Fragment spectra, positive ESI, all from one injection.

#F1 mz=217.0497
91.0543 (25), 99.0077 (75, C4H3O3+), 115.0543 (32, C9H7+), 117.0699 (17, C9H9+ (C3O4 lost)), 133.0649 (10, C9H9O+ (C3O3 lost)), 143.0492 (12, C10H7O+ (C2H2O3 lost)), 171.0441 (59, C11H7O2+ (CH2O2 lost)), 174.0676 (9), 175.0753 (11), 183.0310 (9), 189.0548 (13, C11H9O3+ (CO lost)), 189.0907 (21), 199.0391 (39, C12H7O3+ (H2O lost)), 217.0505 (100, precursor)
Which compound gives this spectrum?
C12H9O4+; most likely C12H8O4 as [M+H]+. No structure assigned. Confidence 0.71. Elutes at 4.2 min.

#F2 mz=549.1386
165.0883 (18), 219.0292 (15, C11H7O5+), 243.0653 (26, C14H11O4+), 272.0678 (47, C15H12O5+•), 273.0747 (16), 281.0809 (100, C17H13O4+), 297.0755 (12, C17H13O5+), 325.0703 (20, C18H13O6+), 441.1347 (24, C27H21O6+), 485.1245 (47, C28H21O8+ (CH2O2 + H2O lost)), 487.1431 (15), 503.1348 (67, C28H23O9+ (CH2O2 lost)), 513.1224 (13), 531.1223 (29)
Identity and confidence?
C29H25O11+; most likely C29H24O11 as [M+H]+. No structure assigned. Confidence 0.98. Elutes at 4.2 min.

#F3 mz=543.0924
203.0340 (10, C11H7O4+), 245.0446 (23, C13H9O5+), 279.0288 (14), 325.0343 (100, C17H9O7+), 326.0377 (9), 453.0974 (8, C27H17O7+ (C2H2O4 lost)), 469.0921 (25, C27H17O8+ (C2H2O3 lost)), 482.0607 (7), 497.0869 (33, C28H17O9+ (CH2O2 lost)), 498.0887 (6), 507.0703 (7, C29H15O9+ (2 H2O lost)), 515.0963 (7, C28H19O10+ (CO lost)), 525.0812 (31, C29H17O10+ (H2O lost)), 543.0917 (44, precursor)
Identity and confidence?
Composition C29H19O11+; not identified further. Confidence 0.95. Elutes at 4.3 min.

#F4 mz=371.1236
129.0547 (4), 147.0653 (5, C6H11O4+), 294.0762 (17, C17H12NO4+ (C2H7NO2 lost)), 308.0914 (3), 311.1030 (6, C17H15N2O4+ (C2H4O2 lost)), 312.0862 (13, C17H14NO5+ (C2H5NO lost)), 326.1386 (4), 336.0867 (100, C19H14NO5+ (H2O + NH3 lost)), 337.0900 (13), 352.1183 (12), 353.1138 (41, C19H17N2O5+ (H2O lost)), 354.0957 (33), 355.1009 (4), 371.1238 (42, precursor)
What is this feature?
Composition C19H19N2O6+; not identified further. Confidence 0.97. Elutes at 4.4 min.

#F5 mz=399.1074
151.0390 (100, C8H7O3+), 152.0427 (4), 154.0862 (20), 166.0863 (5), 196.0945 (5), 203.0703 (3), 231.0652 (21, C13H11O4+), 235.0601 (26, C12H11O5+), 249.0758 (42, C13H13O5+), 250.0790 (4)
What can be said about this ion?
C21H19O8+; most likely C21H18O8 as [M+H]+. No structure assigned. Confidence 0.94. Elutes at 4.4 min.
Structure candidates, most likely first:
  Mitorubrinol, Cc1cc(O)cc(O)c1C(=O)OC1(C)C(=O)C=C2C=C(C=CCO)OC=C2C1=O as [M+H]+, p=0.40
  Montagnuphilone A, Cc1cc(O)cc(O)c1C(=O)OC1CC2=C(COC(C=CC(=O)O)=C2)C(=O)C1(C)O as [M+H-H2O]+, p=0.04
  something else, p=0.56

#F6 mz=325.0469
62.0603 (9), 81.0700 (6, C6H9+), 86.0965 (7), 149.1326 (19), 198.0763 (15), 243.0655 (13, C14H11O4+ (CH3ClO2 lost)), 261.0314 (12, C14H10ClO3+ (CH2O2 + H2O lost)), 272.0682 (22, C15H12O5+•), 279.0421 (17, C14H12ClO4+ (CH2O2 lost)), 289.0264 (36, C15H10ClO4+ (2 H2O lost)), 292.1547 (16), 307.0368 (100, C15H12ClO5+ (H2O lost)), 308.0401 (9), 308.0917 (7)
What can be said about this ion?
C15H14ClO6+; most likely C15H13ClO6 as [M+H]+. No structure assigned. Confidence 0.94. Elutes at 4.4 min.

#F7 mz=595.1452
231.0652 (40, C13H11O4+), 243.0653 (40, C14H11O4+), 257.0809 (48, C15H13O4+), 259.0605 (40, C14H11O5+), 271.0602 (100, C15H11O5+), 289.0707 (72, C15H13O6+), 333.0283 (97), 469.1289 (44, C28H21O7+), 485.1237 (43, C28H21O8+), 513.1184 (63, C29H21O9+ (CH6O4 lost)), 531.1299 (57, C29H23O10+ (CH2O2 + H2O lost)), 541.1116 (73, C30H21O10+ (3 H2O lost)), 559.1229 (92, C30H23O11+ (2 H2O lost)), 577.1336 (54, C30H25O12+ (H2O lost))
Which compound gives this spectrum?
C30H27O13+; most likely C30H26O13 as [M+H]+. No structure assigned. Confidence 0.95. Elutes at 4.5 min.

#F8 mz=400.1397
151.0391 (100, C8H7O3+), 152.0428 (5), 154.0863 (3), 235.0602 (4), 250.1074 (13, C13H16NO4+), 326.0660 (4), 337.0819 (8), 358.1283 (6, C19H20NO6+ (C2H2O lost)), 383.0875 (8), 400.1389 (65, precursor)
Annotation?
C21H22NO7+; most likely C21H21NO7 as [M+H]+. No structure assigned. Confidence 0.89. Elutes at 4.5 min.

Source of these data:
Sample origin: Alternaria
Acquired on: Q Exactive
Study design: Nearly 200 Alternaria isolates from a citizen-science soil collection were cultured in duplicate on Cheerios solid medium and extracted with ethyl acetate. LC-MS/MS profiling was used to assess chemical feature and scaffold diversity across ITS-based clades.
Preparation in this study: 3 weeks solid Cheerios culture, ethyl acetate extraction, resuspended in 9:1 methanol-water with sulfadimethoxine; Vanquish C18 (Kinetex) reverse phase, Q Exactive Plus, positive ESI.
Time: 3 weeks
Extract: ethyl acetate
Method: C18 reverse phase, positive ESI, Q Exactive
Material: fungal culture extract
Dataset: Chemical and Genetic Fungal Diversity
Tags: LCMS, ALTERNARIA
